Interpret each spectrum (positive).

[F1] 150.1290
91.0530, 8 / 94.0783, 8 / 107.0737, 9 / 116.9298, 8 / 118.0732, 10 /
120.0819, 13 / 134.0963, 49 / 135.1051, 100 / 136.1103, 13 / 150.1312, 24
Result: The ion is C10H16N+. Likely class: Pyridines and derivatives. Confidence 1.00. Retention 3.8 min.

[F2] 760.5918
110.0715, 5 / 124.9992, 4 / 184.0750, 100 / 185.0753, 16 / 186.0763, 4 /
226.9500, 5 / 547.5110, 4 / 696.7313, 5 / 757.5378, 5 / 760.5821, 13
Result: [M+H]+ of PC 34:1, C42H82NO8P. Confidence 0.99. Retention 6.8 min.

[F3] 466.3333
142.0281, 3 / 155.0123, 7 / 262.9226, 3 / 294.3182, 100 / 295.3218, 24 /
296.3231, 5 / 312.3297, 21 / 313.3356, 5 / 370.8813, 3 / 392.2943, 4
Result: C23H49NO6P+; most likely C23H48NO6P as [M+H]+. No structure assigned. Likely class: Glycerophospholipids. Confidence 0.95. Retention 7.0 min.
Possible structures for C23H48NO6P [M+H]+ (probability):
  CCCCCCCCC=CCCCCCCCCNCCOP(=O)(O)OCC(O)CO (in silico) 0.09
  other 0.91

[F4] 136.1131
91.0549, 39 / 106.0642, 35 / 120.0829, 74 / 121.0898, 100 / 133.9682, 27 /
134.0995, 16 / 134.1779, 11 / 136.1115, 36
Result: The ion is C9H14N+. Likely class: Pyridines and derivatives. Confidence 1.00. Retention 8.0 min.

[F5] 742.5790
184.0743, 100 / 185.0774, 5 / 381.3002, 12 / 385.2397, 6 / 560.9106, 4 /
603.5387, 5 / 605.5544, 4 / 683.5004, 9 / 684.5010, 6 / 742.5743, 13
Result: The ion is C40H82NNaO7P+. Another ion of the same compound would help confirm this. Confidence 0.91. Retention 8.5 min.

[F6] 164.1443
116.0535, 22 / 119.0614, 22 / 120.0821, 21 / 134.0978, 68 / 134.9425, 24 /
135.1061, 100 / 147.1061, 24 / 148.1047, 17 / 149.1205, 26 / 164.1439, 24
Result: C11H18N+; most likely C11H17N as [M+H]+. No structure assigned. Confidence 0.91. Retention 8.7 min.
Possible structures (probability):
  ethyl-dimethyl-(4-methylphenyl)azanium, CC[N+](C)(C)c1ccc(C)cc1 as [M]+ 0.06
  N-ethyl-N,2,6-trimethylaniline, CCN(C)c1c(C)cccc1C as [M+H]+ 0.06
  2-butan-2-yl-4,5-dimethylpyridine, CCC(C)c1cc(C)c(C)cn1 as [M+H]+ 0.04
  other 0.84

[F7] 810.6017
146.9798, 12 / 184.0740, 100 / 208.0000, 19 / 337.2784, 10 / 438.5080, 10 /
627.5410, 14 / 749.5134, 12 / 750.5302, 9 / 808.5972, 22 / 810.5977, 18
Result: The ion is C44H86NNaO8P+. Likely class: Glycerophospholipids. Another ion of the same compound would help confirm this. Confidence 0.95. Retention 9.3 min.

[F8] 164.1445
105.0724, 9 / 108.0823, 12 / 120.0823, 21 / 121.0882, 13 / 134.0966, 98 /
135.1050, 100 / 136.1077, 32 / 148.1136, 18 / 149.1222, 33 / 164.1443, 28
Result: C11H18N+; most likely C11H17N as [M+H]+. No structure assigned. Likely class: Pyridines and derivatives. Confidence 0.98. Retention 10.4 min.

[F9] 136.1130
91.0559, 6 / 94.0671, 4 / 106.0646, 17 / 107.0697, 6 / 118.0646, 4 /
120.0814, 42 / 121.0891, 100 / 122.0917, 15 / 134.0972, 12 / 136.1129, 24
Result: The ion is C9H14N+. Likely class: Pyridines and derivatives. Confidence 1.00. Retention 10.7 min.

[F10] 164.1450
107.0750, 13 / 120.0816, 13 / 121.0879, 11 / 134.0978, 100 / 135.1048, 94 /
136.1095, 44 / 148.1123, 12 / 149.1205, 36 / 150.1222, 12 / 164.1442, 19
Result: C11H18N+; most likely C11H17N as [M+H]+. No structure assigned. Likely class: Pyridines and derivatives. Confidence 0.98. Retention 11.5 min.

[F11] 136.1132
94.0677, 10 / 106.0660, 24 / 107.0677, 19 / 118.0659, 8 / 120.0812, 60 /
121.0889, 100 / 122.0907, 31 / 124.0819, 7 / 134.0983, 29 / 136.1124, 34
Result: The ion is C9H14N+. Likely class: Pyridines and derivatives. Confidence 1.00. Retention 12.4 min.

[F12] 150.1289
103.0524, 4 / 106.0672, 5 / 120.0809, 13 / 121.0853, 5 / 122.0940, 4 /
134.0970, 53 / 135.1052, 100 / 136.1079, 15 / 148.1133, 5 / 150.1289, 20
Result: The ion is C10H16N+. Likely class: Pyridines and derivatives. Confidence 1.00. Retention 13.6 min.

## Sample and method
Organism or sample type: Homo sapiens
Mass spectrometer: maXis
Preparation in this study: Sputum extracted sequentially with ethyl acetate then methanol, dried and redissolved in methanol. Bruker maXis qTOF, water/acetonitrile gradient with 0.1% formic acid, 840 s run, positive ion data-dependent MS/MS.
Sample metadata: extract: ethyl acetate then methanol; method: Bruker maXis qTOF, positive mode, LC-MS/MS; clinical group: cystic fibrosis; material: sputum
Title: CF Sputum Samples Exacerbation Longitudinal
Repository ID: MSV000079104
